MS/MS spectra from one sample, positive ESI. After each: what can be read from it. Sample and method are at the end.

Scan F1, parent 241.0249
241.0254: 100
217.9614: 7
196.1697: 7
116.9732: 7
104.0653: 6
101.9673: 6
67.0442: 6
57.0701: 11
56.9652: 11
Not annotated. Retention 216 s.

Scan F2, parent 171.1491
171.1490: 75 (C9H19N2O+ (precursor))
148.9769: 22
130.1592: 21
125.9612: 12
95.0490: 19
89.0709: 52 (C3H9N2O+ (loss of C6H10))
83.0855: 24 (C6H11+ (loss of C3H8N2O))
72.0444: 100 (C3H6NO+ (loss of C6H13N))
71.9294: 12
69.0699: 10 (C5H9+)
55.9348: 12
55.0546: 71 (C4H7+)
53.0026: 6 (C3HO+)
50.0155: 5
Ion C9H19N2O+, likely [M+H]+ of C9H18N2O; structure open. Confidence 0.94. Retention 229 s.
Chance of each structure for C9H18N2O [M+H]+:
- 3-Cyclohexyl-1,1-dimethylurea, CN(C)C(=O)NC1CCCCC1: 0.38
- not listed: 0.62

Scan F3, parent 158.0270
141.0004: 30
128.9507: 3
125.0025: 17
106.9919: 5
105.0448: 16
97.0077: 25
96.0525: 7
95.0491: 100 (C6H7O+ (loss of HNOS))
77.0387: 11 (C6H5+ (loss of H3NO2S))
72.9373: 4
55.9348: 11
53.0390: 33 (C4H5+)
51.0233: 22 (C4H3+)
50.0155: 28 (C4H2+•)
Formula C6H7NO2S, ion [M+H]+. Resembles Benzenesulfonamide (NS(=O)(=O)c1ccccc1) but not peak for peak; possibly an isomer. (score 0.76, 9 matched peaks). Retention 239 s.

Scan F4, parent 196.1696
196.1696: 100 (C12H22NO+ (precursor))
95.0856: 8 (C7H11+)
93.0698: 4 (C7H9+)
91.0543: 2 (C7H7+)
84.0444: 6 (C4H6NO+)
83.0855: 1 (C6H11+)
81.0698: 11 (C6H9+)
79.0544: 4 (C6H7+)
70.0650: 2 (C4H8N+)
69.0700: 5 (C5H9+)
67.0543: 10 (C5H7+)
55.0546: 12 (C4H7+)
55.0182: 3 (C3H3O+)
53.0025: 2 (C3HO+)
Ion C12H22NO+, likely [M+H]+ of C12H21NO; structure open. Confidence 0.75. Retention 239 s.
Chance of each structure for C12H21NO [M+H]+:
- 5-[(E)-oct-1-enyl]pyrrolidin-2-one, CCCCCCC=CC1CCC(=O)N1: 0.17
- not listed: 0.83

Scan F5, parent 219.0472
219.0472: 51 (C12H11O2S+ (precursor))
194.9435: 13
172.9530: 3
141.0004: 45 (C6H5O2S+ (piece *S(=O)(=O)c1ccccc1))
105.0446: 20
96.0526: 12
95.0491: 100 (C6H7O+)
91.9235: 4
77.0386: 5 (C6H5+ phenyl)
63.9425: 10
56.9651: 24
53.0389: 33 (C4H5+)
51.0233: 44 (C4H3+)
50.0155: 33 (C4H2+•)
Diphenylsulfone, O=S(=O)(c1ccccc1)c1ccccc1; C12H10O2S, [M+H]+. No standard was run. Class: Benzene and substituted derivatives. Confidence 0.93. Retention 227 s.
Chance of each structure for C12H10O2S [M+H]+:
- Diphenylsulfone, O=S(=O)(c1ccccc1)c1ccccc1: 0.93
- not listed: 0.07

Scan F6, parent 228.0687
218.0527: 11
172.0428: 24 (C7H10NO2S+ (loss of C3H4O))
170.0270: 59 (C7H8NO2S+ (loss of C3H6O))
141.0005: 50 (C6H5O2S+ (loss of C4H9NO))
114.0914: 20 (C6H12NO+)
105.0446: 16
95.0492: 100 (C6H7O+)
90.9766: 23
71.0493: 20 (C4H7O+)
57.0703: 11 (C4H9+)
56.9651: 28
53.0390: 30 (C4H5+)
51.0233: 48 (C4H3+)
50.0155: 26 (C4H2+•)
Ion C10H14NO3S+, likely [M+H]+ of C10H13NO3S; structure open. Confidence 0.96. Retention 238 s.
Chance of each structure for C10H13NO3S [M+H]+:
- N-(3-oxobutyl)benzenesulfonamide, CC(=O)CCNS(=O)(=O)c1ccccc1: 0.36
- not listed: 0.64

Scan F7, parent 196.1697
196.1698: 100 (C12H22NO+ (precursor))
95.0856: 8 (C7H11+)
84.0444: 6 (C4H6NO+)
83.0857: 1 (C6H11+)
81.0699: 9 (C6H9+)
79.0543: 3 (C6H7+)
70.0653: 1 (C4H8N+)
69.0700: 5 (C5H9+)
67.0544: 10 (C5H7+)
57.0702: 1 (C4H9+)
56.0499: 1 (C3H6N+)
55.0546: 10 (C4H7+)
55.0182: 1 (C3H3O+)
53.0027: 2 (C3HO+)
Composition C12H22NO+; not identified further. Confidence 1.00. Retention 216 s.

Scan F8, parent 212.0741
212.0740: 30 (C10H14NO2S+ (precursor))
170.0270: 11 (C7H8NO2S+ (loss of C3H6))
141.0006: 63 (C6H5O2S+ (loss of C4H9N))
105.0447: 12
95.0492: 100 (C6H7O+)
77.0386: 8 (C6H5+)
71.0731: 5
70.0653: 23 (C4H8N+)
57.0703: 4
56.9651: 10
55.0547: 5 (C4H7+)
53.0390: 31 (C4H5+)
51.0234: 39 (C4H3+)
50.0155: 31 (C4H2+•)
Ion formula probably C10H14NO2S+. Confidence 0.54. Retention 233 s.
Chance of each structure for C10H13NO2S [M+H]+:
- 1-(benzenesulfonyl)pyrrolidine, O=S(=O)(c1ccccc1)N1CCCC1: 0.44
- not listed: 0.56

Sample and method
Source: Homo sapiens
Instrument: Q Exactive
This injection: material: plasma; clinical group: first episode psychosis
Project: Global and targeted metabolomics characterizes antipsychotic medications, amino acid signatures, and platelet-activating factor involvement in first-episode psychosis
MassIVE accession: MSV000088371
